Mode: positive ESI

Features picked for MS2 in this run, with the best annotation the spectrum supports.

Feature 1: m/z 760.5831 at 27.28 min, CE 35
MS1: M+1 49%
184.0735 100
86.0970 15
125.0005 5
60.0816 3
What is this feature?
Level 3: PC 34:1 | C42H82NO8P | [M+H]+. Sum composition; the individual chains are not resolved.
Peak formulas, by exact mass: 184.0735 = C5H15NO4P+; 125.0005 = C2H6O4P+; 86.0970 = C5H12N+

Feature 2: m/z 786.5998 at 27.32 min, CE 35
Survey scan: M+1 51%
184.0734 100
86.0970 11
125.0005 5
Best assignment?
Fragments are those of a phosphatidylcholine. Mass fits PC 36:2, C44H84NO8P, as [M+H]+.
Peak formulas, by exact mass: 184.0734 = C5H15NO4P+; 125.0005 = C2H6O4P+; 86.0970 = C5H12N+

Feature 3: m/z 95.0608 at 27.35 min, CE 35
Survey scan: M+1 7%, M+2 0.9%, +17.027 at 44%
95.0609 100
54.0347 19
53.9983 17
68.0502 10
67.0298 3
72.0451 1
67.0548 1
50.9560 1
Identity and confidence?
The ion is C5H7N2+.
Peak formulas, by exact mass: 95.0609 = C5H7N2+ (precursor); 68.0502 = C4H6N+ (HCN lost); 67.0298 = C3H3N2+ (C2H4 lost); 54.0347 = C3H4N+ (C2H3N lost)

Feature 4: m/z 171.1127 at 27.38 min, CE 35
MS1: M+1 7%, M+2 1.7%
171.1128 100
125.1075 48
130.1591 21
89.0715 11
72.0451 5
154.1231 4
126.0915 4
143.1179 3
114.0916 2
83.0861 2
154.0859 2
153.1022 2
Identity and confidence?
The ion is C8H15N2O2+.
Peak formulas, by exact mass: 171.1128 = C8H15N2O2+ (precursor); 143.1179 = C7H15N2O+ (CO lost); 126.0915 = C7H12NO+ (CH3NO lost); 125.1075 = C7H13N2+ (CH2O2 lost); 114.0916 = C6H12NO+ (C2H3NO lost); 89.0715 = C3H9N2O+ (C5H6O lost); 83.0861 = C6H11+ (C2H4N2O2 lost); 72.0451 = C3H6NO+ (C5H9NO lost)

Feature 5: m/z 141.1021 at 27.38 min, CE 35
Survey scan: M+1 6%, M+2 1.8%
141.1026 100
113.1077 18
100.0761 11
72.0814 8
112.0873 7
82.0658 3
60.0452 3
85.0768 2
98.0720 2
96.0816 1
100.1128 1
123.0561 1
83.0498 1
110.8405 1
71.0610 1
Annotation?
The ion is C7H13N2O+.
Peak formulas, by exact mass: 141.1026 = C7H13N2O+ (precursor); 113.1077 = C6H13N2+ (CO lost); 100.0761 = C5H10NO+ (C2H3N lost); 96.0816 = C6H10N+ (CH3NO lost); 85.0768 = C4H9N2+ (C3H4O lost); 82.0658 = C5H8N+ (C2H5NO lost); 72.0814 = C4H10N+ (C3H3NO lost); 60.0452 = C2H6NO+ (C5H7N lost)

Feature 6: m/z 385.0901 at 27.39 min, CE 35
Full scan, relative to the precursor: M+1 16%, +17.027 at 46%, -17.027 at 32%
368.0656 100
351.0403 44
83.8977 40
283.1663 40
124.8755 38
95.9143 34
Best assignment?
Unassigned.

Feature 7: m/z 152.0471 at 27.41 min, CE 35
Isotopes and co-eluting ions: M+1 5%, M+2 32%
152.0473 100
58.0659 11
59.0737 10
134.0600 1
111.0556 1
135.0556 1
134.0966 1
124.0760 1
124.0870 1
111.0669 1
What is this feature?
The ion is C6H11KNO+. Another ion of the same compound would help confirm this.
Peak formulas, by exact mass: 152.0473 = C6H11KNO+ (precursor); 58.0659 = C3H8N+ (C3H3KO lost)

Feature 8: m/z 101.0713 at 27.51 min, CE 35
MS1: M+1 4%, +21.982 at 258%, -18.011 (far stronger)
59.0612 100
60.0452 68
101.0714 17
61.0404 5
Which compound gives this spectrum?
The ion is C4H9N2O+.
Peak formulas, by exact mass: 101.0714 = C4H9N2O+ (precursor); 60.0452 = C2H6NO+ (C2H3N lost); 59.0612 = C2H7N2+ (C2H2O lost)

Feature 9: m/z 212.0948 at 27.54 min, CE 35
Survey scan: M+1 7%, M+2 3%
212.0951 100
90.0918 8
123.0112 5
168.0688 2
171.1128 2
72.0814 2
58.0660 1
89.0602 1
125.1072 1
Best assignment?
The ion is C7H18NO4S+.
Peak formulas, by exact mass: 212.0951 = C7H18NO4S+ (precursor); 168.0688 = C5H14NO3S+ (C2H4O lost); 123.0112 = C3H7O3S+ (C4H11NO lost); 90.0918 = C4H12NO+ (C3H6O3S lost); 89.0602 = C4H9O2+ (C3H9NO2S lost); 72.0814 = C4H10N+ (C3H8O4S lost); 58.0660 = C3H8N+ (C4H10O4S lost)
Chance of each structure for C7H17NO4S [M+H]+: C[N+](C)(CCO)CCCS(=O)(=O)[O-], p=30%; none of these, p=70%

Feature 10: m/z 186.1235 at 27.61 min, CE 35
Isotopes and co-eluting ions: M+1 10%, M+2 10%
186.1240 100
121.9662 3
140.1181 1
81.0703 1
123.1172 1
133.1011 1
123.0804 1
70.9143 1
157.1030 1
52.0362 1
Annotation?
No annotation.

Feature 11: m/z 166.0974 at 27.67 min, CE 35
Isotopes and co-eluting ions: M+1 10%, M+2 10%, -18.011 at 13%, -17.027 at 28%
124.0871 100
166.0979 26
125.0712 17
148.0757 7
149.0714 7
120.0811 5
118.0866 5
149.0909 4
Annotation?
Likely formula C8H11N3O ([M+H]+, ion C8H12N3O+).
Peak formulas, by exact mass: 166.0979 = C8H12N3O+ (precursor); 149.0714 = C8H9N2O+ (NH3 lost); 125.0712 = C6H9N2O+ (C2H3N lost); 124.0871 = C6H10N3+ (C2H2O lost)
Chance of each structure for C8H11N3O [M+H]+: N-(2,5-dimethylpyrimidin-4-yl)acetamide, CC(=O)Nc1nc(C)ncc1C (in silico), p=8%; N-(2,6-dimethylpyrimidin-4-yl)acetamide, CC(=O)Nc1cc(C)nc(C)n1 (in silico), p=6%; N-(4,6-dimethylpyrimidin-2-yl)acetamide, CC(=O)Nc1nc(C)cc(C)n1, p=6%; none of these, p=80%

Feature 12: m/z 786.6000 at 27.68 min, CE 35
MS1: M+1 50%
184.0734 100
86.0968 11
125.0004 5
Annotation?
Fragments are those of a phosphatidylcholine. Mass fits PC 36:2, C44H84NO8P, as [M+H]+.
Peak formulas, by exact mass: 184.0734 = C5H15NO4P+; 125.0004 = C2H6O4P+; 86.0968 = C5H12N+

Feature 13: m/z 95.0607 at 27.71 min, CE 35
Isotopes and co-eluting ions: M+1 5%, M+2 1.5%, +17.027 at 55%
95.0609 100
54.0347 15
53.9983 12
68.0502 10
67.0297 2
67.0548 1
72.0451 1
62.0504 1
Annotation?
The ion is C5H7N2+.
Peak formulas, by exact mass: 95.0609 = C5H7N2+ (precursor); 68.0502 = C4H6N+ (HCN lost); 67.0297 = C3H3N2+ (C2H4 lost); 54.0347 = C3H4N+ (C2H3N lost)

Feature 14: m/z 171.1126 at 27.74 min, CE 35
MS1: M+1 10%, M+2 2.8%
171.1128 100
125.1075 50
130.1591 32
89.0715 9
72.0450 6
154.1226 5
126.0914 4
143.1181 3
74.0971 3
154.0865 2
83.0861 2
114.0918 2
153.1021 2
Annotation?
The ion is C8H15N2O2+.
Peak formulas, by exact mass: 171.1128 = C8H15N2O2+ (precursor); 154.0865 = C8H12NO2+ (NH3 lost); 143.1181 = C7H15N2O+ (CO lost); 126.0914 = C7H12NO+ (CH3NO lost); 125.1075 = C7H13N2+ (CH2O2 lost); 89.0715 = C3H9N2O+ (C5H6O lost); 74.0971 = C4H12N+ (C4H3NO2 lost); 72.0450 = C3H6NO+ (C5H9NO lost)
Chance of each structure for C8H14N2O2 [M+H]+: 2-methyl-5-propan-2-yl-2,5-dihydropyrazine-3,6-diol, CC1N=C(O)C(C(C)C)N=C1O, p=8%; 1,5-diazecane-2,6-dione, O=C1CCCCNC(=O)CCN1, p=5%; none of these, p=87%

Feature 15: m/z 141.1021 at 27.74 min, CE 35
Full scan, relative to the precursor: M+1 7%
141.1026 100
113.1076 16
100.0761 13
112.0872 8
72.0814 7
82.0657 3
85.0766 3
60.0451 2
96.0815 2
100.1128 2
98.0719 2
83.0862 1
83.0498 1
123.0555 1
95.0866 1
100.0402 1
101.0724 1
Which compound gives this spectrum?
The ion is C7H13N2O+.
Peak formulas, by exact mass: 141.1026 = C7H13N2O+ (precursor); 113.1076 = C6H13N2+ (CO lost); 100.0761 = C5H10NO+ (C2H3N lost); 96.0815 = C6H10N+ (CH3NO lost); 85.0766 = C4H9N2+ (C3H4O lost); 83.0862 = C6H11+ (CH2N2O lost); 83.0498 = C5H7O+ (C2H6N2 lost); 82.0657 = C5H8N+ (C2H5NO lost); 72.0814 = C4H10N+ (C3H3NO lost); 60.0451 = C2H6NO+ (C5H7N lost)

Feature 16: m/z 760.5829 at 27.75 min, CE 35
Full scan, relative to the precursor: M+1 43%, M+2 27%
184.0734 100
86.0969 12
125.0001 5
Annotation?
PC 34:1, C42H82NO8P, [M+H]+; phosphatidylcholine by its class-specific fragments.
Peak formulas, by exact mass: 184.0734 = C5H15NO4P+; 125.0001 = C2H6O4P+; 86.0969 = C5H12N+

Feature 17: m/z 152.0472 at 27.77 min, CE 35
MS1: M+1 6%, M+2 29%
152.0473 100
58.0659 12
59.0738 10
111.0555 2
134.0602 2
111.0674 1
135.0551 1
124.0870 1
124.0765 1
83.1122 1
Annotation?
The ion is C6H11KNO+. Another ion of the same compound would help confirm this.
Peak formulas, by exact mass: 152.0473 = C6H11KNO+ (precursor); 58.0659 = C3H8N+ (C3H3KO lost)

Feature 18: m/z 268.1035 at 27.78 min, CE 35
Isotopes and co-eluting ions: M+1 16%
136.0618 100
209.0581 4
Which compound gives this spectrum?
The ion is C10H14N5O4+.
Peak formulas, by exact mass: 136.0618 = C5H6N5+ (C5H8O4 lost)
Chance of each structure for C10H13N5O4 [M+H]+: Adenosine, Nc1ncnc2c1ncn2C1OC(CO)C(O)C1O, p=27%; 2-(hydroxymethyl)-5-(2-imino-1H-purin-9-yl)oxolane-3,4-diol, N=c1nc2c(c[nH]1)ncn2C1OC(CO)C(O)C1O, p=4%; none of these, p=69%

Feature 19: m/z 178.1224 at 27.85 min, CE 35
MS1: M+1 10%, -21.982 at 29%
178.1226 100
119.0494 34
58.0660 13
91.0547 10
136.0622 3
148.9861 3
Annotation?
The ion is C11H16NO+.
Peak formulas, by exact mass: 178.1226 = C11H16NO+ (precursor); 119.0494 = C8H7O+ (C3H9N lost); 91.0547 = C7H7+ (C4H9NO lost); 58.0660 = C3H8N+ (C8H8O lost)
Chance of each structure for C11H16NO [M]+: (3-formylphenyl)methyl-trimethylazanium, C[N+](C)(C)Cc1cccc(C=O)c1, p=18%; (2-formylphenyl)methyl-trimethylazanium, C[N+](C)(C)Cc1ccccc1C=O, p=18%; trimethyl(phenacyl)azanium, C[N+](C)(C)CC(=O)c1ccccc1, p=16%; (4-formylphenyl)methyl-trimethylazanium, C[N+](C)(C)Cc1ccc(C=O)cc1, p=4%; none of these, p=44%

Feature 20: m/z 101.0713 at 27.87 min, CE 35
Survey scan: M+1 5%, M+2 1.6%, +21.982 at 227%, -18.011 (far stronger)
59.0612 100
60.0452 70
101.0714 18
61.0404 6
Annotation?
The ion is C4H9N2O+.
Peak formulas, by exact mass: 101.0714 = C4H9N2O+ (precursor); 60.0452 = C2H6NO+ (C2H3N lost); 59.0612 = C2H7N2+ (C2H2O lost)

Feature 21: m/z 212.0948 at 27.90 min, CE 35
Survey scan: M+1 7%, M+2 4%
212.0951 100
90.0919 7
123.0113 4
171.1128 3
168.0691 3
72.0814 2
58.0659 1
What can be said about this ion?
The ion is C7H18NO4S+. Class: Organic sulfonic acids and derivatives.
Peak formulas, by exact mass: 212.0951 = C7H18NO4S+ (precursor); 168.0691 = C5H14NO3S+ (C2H4O lost); 123.0113 = C3H7O3S+ (C4H11NO lost); 90.0919 = C4H12NO+ (C3H6O3S lost); 72.0814 = C4H10N+ (C3H8O4S lost); 58.0659 = C3H8N+ (C4H10O4S lost)
Chance of each structure for C7H17NO4S [M+H]+: C[N+](C)(CCO)CCCS(=O)(=O)[O-], p=30%; none of these, p=70%

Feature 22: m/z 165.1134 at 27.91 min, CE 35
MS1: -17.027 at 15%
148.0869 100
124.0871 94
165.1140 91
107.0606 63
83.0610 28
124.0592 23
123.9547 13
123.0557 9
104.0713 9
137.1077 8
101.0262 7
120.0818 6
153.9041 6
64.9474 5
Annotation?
The ion is C8H13N4+.
Peak formulas, by exact mass: 165.1140 = C8H13N4+ (precursor); 148.0869 = C8H10N3+ (NH3 lost); 124.0871 = C6H10N3+ (C2H3N lost); 107.0606 = C6H7N2+ (C2H6N2 lost); 83.0610 = C4H7N2+ (C4H6N2 lost)

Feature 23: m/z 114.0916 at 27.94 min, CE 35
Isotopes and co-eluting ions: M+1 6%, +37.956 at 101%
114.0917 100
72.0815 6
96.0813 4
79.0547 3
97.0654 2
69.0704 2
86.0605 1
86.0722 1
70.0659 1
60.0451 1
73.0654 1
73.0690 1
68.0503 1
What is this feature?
The ion is C6H12NO+.
Peak formulas, by exact mass: 114.0917 = C6H12NO+ (precursor); 97.0654 = C6H9O+ (NH3 lost); 96.0813 = C6H10N+ (H2O lost); 86.0605 = C4H8NO+ (C2H4 lost); 79.0547 = C6H7+ (H2O + NH3 lost); 73.0654 = C4H9O+ (C2H3N lost); 72.0815 = C4H10N+ (C2H2O lost); 70.0659 = C4H8N+ (C2H4O lost); 69.0704 = C5H9+ (CH3NO lost); 68.0503 = C4H6N+ (C2H6O lost); 60.0451 = C2H6NO+ (C4H6 lost)
